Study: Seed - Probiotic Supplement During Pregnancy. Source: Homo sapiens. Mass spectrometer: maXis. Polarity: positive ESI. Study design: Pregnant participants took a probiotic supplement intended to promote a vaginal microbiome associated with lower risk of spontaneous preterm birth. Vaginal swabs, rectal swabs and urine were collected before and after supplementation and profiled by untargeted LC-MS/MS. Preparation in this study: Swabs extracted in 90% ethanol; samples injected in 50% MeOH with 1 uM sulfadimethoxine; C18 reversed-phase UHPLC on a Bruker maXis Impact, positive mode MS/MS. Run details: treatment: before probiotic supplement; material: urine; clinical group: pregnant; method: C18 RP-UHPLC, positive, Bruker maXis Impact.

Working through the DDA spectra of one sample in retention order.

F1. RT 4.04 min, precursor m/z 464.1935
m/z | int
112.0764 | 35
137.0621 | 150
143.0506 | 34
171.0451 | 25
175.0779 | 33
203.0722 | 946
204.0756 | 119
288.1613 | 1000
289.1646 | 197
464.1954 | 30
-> C23H30NO9+; most likely C23H29NO9 as [M+H]+. No structure assigned. Likely class: Organooxygen compounds.
Chance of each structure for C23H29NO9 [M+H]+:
COc1cc(C=CC=CC(=O)N2CCCCC2)ccc1OC1OC(C(=O)O)C(O)C(O)C1O (in silico): 21%
COc1ccc(C=CC=CC(=O)N2CCCCC2)cc1OC1OC(C(=O)O)C(O)C(O)C1O (in silico): 3%
not listed: 76%
Fragment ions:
464.1954 = C23H30NO9+ precursor
288.1613 = C17H22NO3+ loss of C6H8O6
203.0722 = C12H11O3+
137.0621 = C8H9O2+

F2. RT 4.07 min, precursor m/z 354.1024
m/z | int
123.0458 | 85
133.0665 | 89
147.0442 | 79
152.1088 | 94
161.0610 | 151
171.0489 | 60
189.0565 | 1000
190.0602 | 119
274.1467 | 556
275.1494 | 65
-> C16H20NO6S+; most likely C16H19NO6S as [M+H]+. No structure assigned.
Chance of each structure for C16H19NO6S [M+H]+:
O=C(C=CC=Cc1ccc(O)c(OS(=O)(=O)O)c1)N1CCCCC1 (in silico): 8%
O=C(C=CC=Cc1ccc(OS(=O)(=O)O)c(O)c1)N1CCCCC1 (in silico): 7%
not listed: 85%
Fragment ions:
274.1467 = C16H20NO3+ loss of SO3
189.0565 = C11H9O3+ loss of C5H11NO3S
171.0489 = C8H11O2S+ loss of C8H9NO4
161.0610 = C10H9O2+ loss of C6H11NO4S
152.1088 = C9H14NO+
147.0442 = C9H7O2+
133.0665 = C9H9O+
123.0458 = C7H7O2+

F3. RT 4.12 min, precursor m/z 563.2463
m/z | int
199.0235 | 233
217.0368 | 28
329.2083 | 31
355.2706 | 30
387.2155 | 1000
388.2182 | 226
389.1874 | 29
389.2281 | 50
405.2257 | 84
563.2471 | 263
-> C27H40NaO11+; most likely C27H40O11 as [M+Na]+. No structure assigned.
Chance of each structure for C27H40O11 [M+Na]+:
Tetrahydroaldosterone-3-glucuronide, CC12CCC(OC3OC(C(=O)O)C(O)C(O)C3O)CC1CCC1C2C2CC3(C(O)O2)C(C(=O)CO)CCC13: 16%
CC12CCC(O)CC1CCC1C2C(=O)CC2(C)C1CCC2(O)C(=O)COC1OC(C(=O)O)C(O)C(O)C1O: 12%
not listed: 72%
Fragment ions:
563.2471 = C27H40NaO11+ precursor
405.2257 = C21H34NaO6+ loss of C6H6O5
387.2155 = C21H32NaO5+ loss of C6H8O6

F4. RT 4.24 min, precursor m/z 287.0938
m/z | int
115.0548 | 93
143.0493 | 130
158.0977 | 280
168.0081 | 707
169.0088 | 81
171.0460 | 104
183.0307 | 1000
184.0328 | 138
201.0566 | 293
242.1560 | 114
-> C16H15O5+; most likely C16H14O5 as [M+H]+. No structure assigned.
Chance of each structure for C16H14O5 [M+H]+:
Dihydrooroxylin A, COc1c(O)cc2c(c1O)C(=O)CC(c1ccccc1)O2: 13%
Dihydrowogonin, COc1c(O)cc(O)c2c1OC(c1ccccc1)CC2=O: 10%
6,8-dihydroxy-5-methoxy-2-phenyl-2,3-dihydrochromen-4-one, COc1c(O)cc(O)c2c1C(=O)CC(c1ccccc1)O2: 6%
5,6-dihydroxy-8-methoxy-2-phenyl-2,3-dihydrochromen-4-one, COc1cc(O)c(O)c2c1OC(c1ccccc1)CC2=O: 4%
not listed: 67%
Fragment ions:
201.0566 = C12H9O3+ loss of C4H6O2
183.0307 = C8H7O5+ loss of C8H8
171.0460 = C11H7O2+ loss of C5H8O3
143.0493 = C10H7O+ loss of C6H8O4
115.0548 = C9H7+ loss of C7H8O5

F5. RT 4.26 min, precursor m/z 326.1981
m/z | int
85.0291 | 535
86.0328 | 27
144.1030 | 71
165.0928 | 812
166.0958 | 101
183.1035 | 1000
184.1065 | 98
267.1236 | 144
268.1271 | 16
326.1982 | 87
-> Lipid: CAR 10:3;O (C17H27NO5, [M+H]+).
Fragment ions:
326.1982 = C17H28NO5+ precursor
267.1236 = C14H19O5+ loss of C3H9N
183.1035 = C10H15O3+ loss of C7H13NO2
165.0928 = C10H13O2+ loss of C7H15NO3
144.1030 = C7H14NO2+ loss of C10H14O3
85.0291 = C4H5O2+

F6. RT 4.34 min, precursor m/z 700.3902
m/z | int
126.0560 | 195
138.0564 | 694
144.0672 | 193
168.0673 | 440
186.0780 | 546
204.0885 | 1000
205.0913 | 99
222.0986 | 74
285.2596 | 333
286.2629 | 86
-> Ion formula C35H58NO13+; adduct and structure open.
Fragment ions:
285.2596 = C21H33+
222.0986 = C8H16NO6+
204.0885 = C8H14NO5+
186.0780 = C8H12NO4+
168.0673 = C8H10NO3+
144.0672 = C6H10NO3+
138.0564 = C7H8NO2+
126.0560 = C6H8NO2+

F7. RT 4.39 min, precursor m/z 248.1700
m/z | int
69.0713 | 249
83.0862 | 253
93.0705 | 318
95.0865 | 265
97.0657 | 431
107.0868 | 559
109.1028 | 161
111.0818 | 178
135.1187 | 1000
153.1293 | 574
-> Ion formula C12H26NO2S+; adduct and structure open. Another ion of the same compound would help confirm this.
Fragment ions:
153.1293 = C10H17O+ loss of C2H9NOS
135.1187 = C10H15+ loss of C2H11NO2S
111.0818 = C7H11O+ loss of C5H15NOS
109.1028 = C8H13+ loss of C4H13NO2S
107.0868 = C8H11+ loss of C4H15NO2S
97.0657 = C6H9O+ loss of C6H17NOS
95.0865 = C7H11+ loss of C5H15NO2S
93.0705 = C7H9+ loss of C5H17NO2S
83.0862 = C6H11+ loss of C6H15NO2S
69.0713 = C5H9+ loss of C7H17NO2S

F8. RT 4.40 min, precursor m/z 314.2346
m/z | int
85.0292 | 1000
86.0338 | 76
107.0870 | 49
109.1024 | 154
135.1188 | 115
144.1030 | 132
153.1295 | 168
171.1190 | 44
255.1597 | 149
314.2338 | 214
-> Level 3: CAR 10:1 | C17H31NO4 | [M+H]+. Double-bond position and branching are not determined.
Fragment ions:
314.2338 = C17H32NO4+ precursor
255.1597 = C14H23O4+ loss of C3H9N
171.1190 = C13H15+ loss of C4H17NO4
153.1295 = C10H17O+ loss of C7H15NO3
144.1030 = C7H14NO2+ loss of C10H18O2
135.1188 = C10H15+ loss of C7H17NO4
109.1024 = C8H13+
107.0870 = C8H11+
85.0292 = C4H5O2+

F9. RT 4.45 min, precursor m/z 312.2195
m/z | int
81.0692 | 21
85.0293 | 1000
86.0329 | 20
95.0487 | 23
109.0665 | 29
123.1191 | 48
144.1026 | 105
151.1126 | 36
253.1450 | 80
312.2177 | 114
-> Level 3: CAR 10:2 | C17H29NO4 | [M+H]+.
Fragment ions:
312.2177 = C17H30NO4+ precursor
253.1450 = C14H21O4+ loss of C3H9N
144.1026 = C7H14NO2+ loss of C10H16O2
123.1191 = C9H15+ loss of C8H15NO4
85.0293 = C4H5O2+

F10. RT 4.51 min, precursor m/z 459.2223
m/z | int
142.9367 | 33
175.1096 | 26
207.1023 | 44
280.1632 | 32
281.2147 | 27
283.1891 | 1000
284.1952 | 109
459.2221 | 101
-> C20H36NaO10+; most likely C20H36O10 as [M+Na]+. No structure assigned. Likely class: Fatty Acyls.
Fragment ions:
459.2221 = C20H36NaO10+ precursor
283.1891 = C14H28NaO4+ loss of C6H8O6

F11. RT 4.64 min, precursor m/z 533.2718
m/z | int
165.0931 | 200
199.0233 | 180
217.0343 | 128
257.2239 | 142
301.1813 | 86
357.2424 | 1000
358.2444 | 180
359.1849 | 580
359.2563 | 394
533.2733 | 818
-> C27H42NaO9+; most likely C27H42O9 as [M+Na]+. No structure assigned.
Chance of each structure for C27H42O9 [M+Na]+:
17alpha-hydroxypregnanolone glucuronide, CC(=O)C1(O)CCC2C3CCC4CC(OC5OC(C(=O)O)C(O)C(O)C5O)CCC4(C)C3CCC21C: 18%
CC12CCC(O)CC1CCC1C2CCC2(C)C(C(=O)COC3OC(C(=O)O)C(O)C(O)C3O)CCC12: 6%
CC12CCC(OC3OC(C(=O)O)C(O)C(O)C3O)CC1CCC1C2CCC2(C)C(C(=O)CO)CCC12: 4%
not listed: 72%
Fragment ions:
533.2733 = C27H42NaO9+ precursor
359.2563 = C21H36NaO3+ loss of C6H6O6
357.2424 = C21H34NaO3+ loss of C6H8O6
165.0931 = C10H13O2+

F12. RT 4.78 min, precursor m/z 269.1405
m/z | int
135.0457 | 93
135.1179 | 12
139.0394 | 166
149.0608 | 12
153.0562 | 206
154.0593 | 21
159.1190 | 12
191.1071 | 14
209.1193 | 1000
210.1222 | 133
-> C14H21O5+; most likely C14H20O5 as [M+H]+. No structure assigned.
Chance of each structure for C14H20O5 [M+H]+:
CCCCCc1oc(CCC(=O)O)c(C(=O)O)c1C: 59%
not listed: 41%
Fragment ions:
209.1193 = C12H17O3+ loss of C2H4O2
153.0562 = C8H9O3+ loss of C6H12O2
139.0394 = C7H7O3+ loss of C7H14O2
135.0457 = C8H7O2+ loss of C6H14O3

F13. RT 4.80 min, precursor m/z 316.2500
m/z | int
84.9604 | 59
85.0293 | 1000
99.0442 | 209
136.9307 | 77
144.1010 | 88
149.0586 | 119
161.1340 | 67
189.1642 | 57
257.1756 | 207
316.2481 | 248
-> Ion formula C17H34NO4+; adduct and structure open. Likely class: Fatty Acyls.
Fragment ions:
316.2481 = C17H34NO4+ precursor
257.1756 = C14H25O4+ loss of C3H9N
189.1642 = C14H21+ loss of C3H13NO4
161.1340 = C12H17+ loss of C5H17NO4
99.0442 = C5H7O2+
85.0293 = C4H5O2+

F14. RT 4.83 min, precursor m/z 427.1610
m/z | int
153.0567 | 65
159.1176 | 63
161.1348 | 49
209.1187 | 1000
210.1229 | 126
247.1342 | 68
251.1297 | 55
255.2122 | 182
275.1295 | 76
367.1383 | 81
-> Ion formula C20H27O10+; adduct and structure open.
Fragment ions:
367.1383 = C18H23O8+ loss of C2H4O2
275.1295 = C16H19O4+ loss of C4H8O6
251.1297 = C14H19O4+ loss of C6H8O6
247.1342 = C15H19O3+ loss of C5H8O7
209.1187 = C12H17O3+
161.1348 = C12H17+
159.1176 = C12H15+
153.0567 = C8H9O3+

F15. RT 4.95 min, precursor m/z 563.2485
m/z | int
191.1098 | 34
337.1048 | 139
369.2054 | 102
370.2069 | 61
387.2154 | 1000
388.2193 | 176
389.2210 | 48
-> C27H40NaO11+; most likely C27H40O11 as [M+Na]+. No structure assigned.
Chance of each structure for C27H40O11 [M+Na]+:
CC12CCC(OC3OC(C(=O)O)C(O)C(O)C3O)CC1CCC1C2C(=O)CC2(C)C1CCC2(O)C(=O)CO: 14%
not listed: 86%
Fragment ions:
387.2154 = C21H32NaO5+ loss of C6H8O6

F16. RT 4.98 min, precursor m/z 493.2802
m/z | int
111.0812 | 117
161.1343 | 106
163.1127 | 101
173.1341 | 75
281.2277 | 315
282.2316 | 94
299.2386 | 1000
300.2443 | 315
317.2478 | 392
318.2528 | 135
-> Ion formula C27H41O8+; adduct and structure open. Likely class: Steroids and steroid derivatives.
Fragment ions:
317.2478 = C21H33O2+ loss of C6H8O6
299.2386 = C21H31O+ loss of C6H10O7
281.2277 = C21H29+
173.1341 = C13H17+
163.1127 = C11H15O+
161.1343 = C12H17+
111.0812 = C7H11O+

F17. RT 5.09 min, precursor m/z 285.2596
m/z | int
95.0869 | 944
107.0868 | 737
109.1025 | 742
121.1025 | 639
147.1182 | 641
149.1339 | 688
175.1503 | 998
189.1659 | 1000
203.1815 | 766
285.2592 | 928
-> Ion formula C21H33+; adduct and structure open. Likely class: Steroids and steroid derivatives. May be an in-source fragment.
Fragment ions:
285.2592 = C21H33+ precursor
203.1815 = C15H23+ loss of C6H10
189.1659 = C14H21+ loss of C7H12
175.1503 = C13H19+ loss of C8H14
149.1339 = C11H17+ loss of C10H16
147.1182 = C11H15+ loss of C10H18
121.1025 = C9H13+ loss of C12H20
109.1025 = C8H13+ loss of C13H20
107.0868 = C8H11+ loss of C13H22
95.0869 = C7H11+ loss of C14H22

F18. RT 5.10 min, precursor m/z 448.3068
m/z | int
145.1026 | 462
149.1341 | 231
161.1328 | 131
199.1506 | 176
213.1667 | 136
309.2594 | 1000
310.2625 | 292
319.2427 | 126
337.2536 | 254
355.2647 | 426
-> Ion formula C26H42NO5+; adduct and structure open. Likely class: Steroids and steroid derivatives.
Fragment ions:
355.2647 = C24H35O2+ loss of C2H7NO3
337.2536 = C24H33O+ loss of C2H9NO4
319.2427 = C24H31+ loss of C2H11NO5
309.2594 = C23H33+ loss of C3H9NO5
213.1667 = C16H21+
199.1506 = C15H19+
161.1328 = C12H17+
149.1341 = C11H17+
145.1026 = C11H13+

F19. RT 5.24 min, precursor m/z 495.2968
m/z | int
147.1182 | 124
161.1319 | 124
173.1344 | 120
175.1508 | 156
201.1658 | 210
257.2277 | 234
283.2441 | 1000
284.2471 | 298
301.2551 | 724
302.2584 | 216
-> C27H43O8+; most likely C27H42O8 as [M+H]+. No structure assigned.
Chance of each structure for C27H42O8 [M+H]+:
CC(=O)C1CCC2C3CCC4CC(OC5OC(C(=O)O)C(O)C(O)C5O)CCC4(C)C3CCC12C (in silico): 19%
not listed: 81%
Fragment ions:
301.2551 = C21H33O+ loss of C6H10O7
283.2441 = C21H31+
257.2277 = C19H29+
201.1658 = C15H21+
175.1508 = C13H19+
173.1344 = C13H17+
147.1182 = C11H15+

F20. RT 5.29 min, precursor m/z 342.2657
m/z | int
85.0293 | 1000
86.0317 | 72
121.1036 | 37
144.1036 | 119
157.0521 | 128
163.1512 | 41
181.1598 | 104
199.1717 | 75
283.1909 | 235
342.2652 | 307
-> acylcarnitine; CAR 12:1; C19H35NO4; [M+H]+.
Fragment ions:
342.2652 = C19H36NO4+ precursor
283.1909 = C16H27O4+ loss of C3H9N
199.1717 = C12H23O2+ loss of C7H13NO2
181.1598 = C12H21O+ loss of C7H15NO3
163.1512 = C12H19+ loss of C7H17NO4
157.0521 = C7H9O4+ loss of C12H27N
144.1036 = C7H14NO2+ loss of C12H22O2
85.0293 = C4H5O2+

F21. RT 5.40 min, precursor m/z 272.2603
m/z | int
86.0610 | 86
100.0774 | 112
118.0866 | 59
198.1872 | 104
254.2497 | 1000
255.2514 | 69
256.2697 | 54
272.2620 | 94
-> C16H34NO2+; most likely C16H33NO2 as [M+H]+. No structure assigned.
Chance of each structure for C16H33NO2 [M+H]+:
CCCCCCCCCCCCN1CCOC(O)C1 (in silico): 11%
not listed: 89%
Fragment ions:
272.2620 = C16H34NO2+ precursor
254.2497 = C16H32NO+ loss of H2O
198.1872 = C12H24NO+ loss of C4H10O
118.0866 = C5H12NO2+ loss of C11H22
100.0774 = C5H10NO+ loss of C11H24O
86.0610 = C4H8NO+ loss of C12H26O

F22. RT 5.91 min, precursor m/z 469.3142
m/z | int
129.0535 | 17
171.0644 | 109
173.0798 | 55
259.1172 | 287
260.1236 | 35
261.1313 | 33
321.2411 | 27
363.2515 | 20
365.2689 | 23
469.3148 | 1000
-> No annotation.

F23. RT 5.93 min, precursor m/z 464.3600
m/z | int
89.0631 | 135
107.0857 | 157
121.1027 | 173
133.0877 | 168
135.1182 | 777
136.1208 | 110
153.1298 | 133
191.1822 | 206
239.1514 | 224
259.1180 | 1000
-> Not annotated.

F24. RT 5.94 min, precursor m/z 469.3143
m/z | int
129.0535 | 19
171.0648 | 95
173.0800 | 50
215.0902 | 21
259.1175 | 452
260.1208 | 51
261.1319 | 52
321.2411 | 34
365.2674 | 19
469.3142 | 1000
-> Unassigned.

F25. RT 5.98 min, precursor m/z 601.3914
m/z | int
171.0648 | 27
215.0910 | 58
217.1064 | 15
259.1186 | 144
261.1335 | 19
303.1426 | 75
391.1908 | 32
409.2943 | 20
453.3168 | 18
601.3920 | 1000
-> No confident match or formula.

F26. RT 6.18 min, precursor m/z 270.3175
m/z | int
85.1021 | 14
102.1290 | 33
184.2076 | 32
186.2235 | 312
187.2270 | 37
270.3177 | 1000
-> Ion formula C18H40N+; adduct and structure open. Likely class: Organonitrogen compounds.
Fragment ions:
270.3177 = C18H40N+ precursor
186.2235 = C12H28N+ loss of C6H12
184.2076 = C12H26N+ loss of C6H14
102.1290 = C6H16N+ loss of C12H24
85.1021 = C6H13+ loss of C12H27N

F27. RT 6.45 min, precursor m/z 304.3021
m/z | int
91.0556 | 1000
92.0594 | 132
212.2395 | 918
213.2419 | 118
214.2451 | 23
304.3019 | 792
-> Benzododecinium, CCCCCCCCCCCC[N+](C)(C)Cc1ccccc1 or a close isomer (C21H38N, [M]+).
Chance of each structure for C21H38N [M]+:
Benzododecinium, CCCCCCCCCCCC[N+](C)(C)Cc1ccccc1: 96%
not listed: 4%
Fragment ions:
304.3019 = C21H38N+ precursor
212.2395 = C14H30N+ loss of C7H8
91.0556 = C7H7+
